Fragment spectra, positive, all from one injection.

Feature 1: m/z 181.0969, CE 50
56.0493:25 <C3H6N+> | 70.0650:428 <C4H8N+> | 82.0650:26 <C5H8N+ (loss of C4H5NO2)> | 83.9468:16 | 84.0440:137 <C4H6NO+ (loss of C5H7NO)> | 98.0599:19 | 125.0708:565 <C6H9N2O+ (loss of C3H4O)> | 153.1023:101 <C8H13N2O+ (loss of CO)> | 153.1384:25 | 163.0871:26 <C9H11N2O+ (loss of H2O)> | 181.0971:1000 <C9H13N2O2+ precursor>
Which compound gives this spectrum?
Composition C9H13N2O2+; not identified further. (p = 0.99). Eluted at 79 s.

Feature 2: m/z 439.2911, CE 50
70.0650:1000 <C4H8N+> | 86.0963:169 <C5H12N+> | 98.0599:93 <C5H8NO+> | 126.0548:34 | 183.1493:80 <C10H19N2O+> | 211.1442:38 | 229.1545:184 <C11H21N2O3+> | 326.2073:138 <C16H28N3O4+>
Which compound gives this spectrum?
Ion C22H39N4O5+, likely [M+H]+ of C22H38N4O5; structure open. Likely class: Polypeptides. (p = 1.00). Eluted at 80 s.
Chance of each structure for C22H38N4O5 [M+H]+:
- CC(C)CC(N)C(=O)N1CCCC1C(=O)N1CCCC1C(=O)NC(CC(C)C)C(=O)O 4%
- CCC(C)C(NC(=O)C1CCCN1C(=O)C1CCCN1C(=O)C(N)CC(C)C)C(=O)O (in silico) 4%
- CCC(C)C(N)C(=O)N1CCCC1C(=O)N1CCCC1C(=O)NC(C(=O)O)C(C)CC (in silico) 3%
- CCC(C)C(N)C(=O)N1CCCC1C(=O)N1CCCC1C(=O)NC(CC(C)C)C(=O)O (in silico) 3%
- not listed 86%

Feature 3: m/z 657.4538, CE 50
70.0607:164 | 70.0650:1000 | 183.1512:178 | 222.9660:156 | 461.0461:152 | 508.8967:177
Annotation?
Unknown. Eluted at 79 s.

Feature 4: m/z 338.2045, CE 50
70.0650:127 <C4H8N+> | 140.0682:332 <C5H11NNaO2+> | 239.1372:1000 <C10H20N2NaO3+ (loss of C5H9NO)> | 317.9611:118 | 338.2051:745 <C15H29N3NaO4+ precursor>
Which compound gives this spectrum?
Composition C15H29N3NaO4+; not identified further. (p = 0.91). Eluted at 79 s.
Chance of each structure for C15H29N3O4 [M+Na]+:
- CC(C)C(N)C(=O)NC(C(=O)NC(C(=O)O)C(C)C)C(C)C 8%
- Ile-Ala-Ile, CCC(C)C(N)C(=O)NC(C)C(=O)NC(C(=O)O)C(C)CC 5%
- Ala-Ile-Ile, CCC(C)C(NC(=O)C(NC(=O)C(C)N)C(C)CC)C(=O)O 5%
- Ala-Leu-Ile, CCC(C)C(NC(=O)C(CC(C)C)NC(=O)C(C)N)C(=O)O 3%
- not listed 79%

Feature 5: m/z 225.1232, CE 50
57.9824:141 | 69.0699:181 <C5H9+> | 70.0650:155 <C4H8N+> | 84.0442:1000 <C4H6NO+> | 84.0808:293 <C5H10N+> | 86.0600:167 <C4H8NO+> | 86.0963:971 <C5H12N+> | 98.0600:315 <C5H8NO+> | 111.0559:219 <C5H7N2O+> | 161.0070:141 | 197.1281:227 <C10H17N2O2+ (loss of CO)> | 225.1239:169 <C11H17N2O3+ precursor>
Which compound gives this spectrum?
Composition C11H17N2O3+; not identified further. (p = 1.00). Eluted at 79 s.

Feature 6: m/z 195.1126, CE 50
45.0335:42 <C2H5O+> | 70.0650:1000 <C4H8N+> | 98.0600:514 <C5H8NO+ (loss of C5H7NO)> | 125.0710:130 <C6H9N2O+ (loss of C4H6O)> | 137.9573:21 | 149.1073:23 | 155.0996:23 | 195.1130:593 <C10H15N2O2+ precursor>
Best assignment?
Composition C10H15N2O2+; not identified further. (p = 0.99). Eluted at 80 s.

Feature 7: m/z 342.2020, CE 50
70.0650:1000 <C4H8N+> | 72.0807:32 | 86.0963:197 <C5H12N+> | 183.1490:198 <C10H19N2O+>
What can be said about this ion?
Ion C16H28N3O5+, likely [M+H]+ of C16H27N3O5; structure open. (p = 0.98). Eluted at 79 s.

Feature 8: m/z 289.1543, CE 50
70.0650:1000 <C4H8N+> | 105.0696:56 <C8H9+> | 120.0809:83 <C8H10N+> | 130.0658:73 <C9H8N+> | 146.0963:474 <C10H12N+> | 158.0600:108 <C10H8NO+> | 184.0071:26 | 192.1020:414 <C11H14NO2+ (loss of C5H7NO)> | 243.1485:41 <C15H19N2O+ (loss of CH2O2)> | 289.1510:43
Annotation?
Ion C16H21N2O3+, likely [M+H]+ of C16H20N2O3; structure open. Likely class: Carboxylic acids and derivatives. (p = 0.94). Eluted at 80 s.

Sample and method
Sample origin: Escherichia coli
Mass spectrometer: Thermo Orbitrap Exploris 240
Dose: 4x MIC
Material: culture supernatant
Time: 2 h
Strain: clinical isolate
Project: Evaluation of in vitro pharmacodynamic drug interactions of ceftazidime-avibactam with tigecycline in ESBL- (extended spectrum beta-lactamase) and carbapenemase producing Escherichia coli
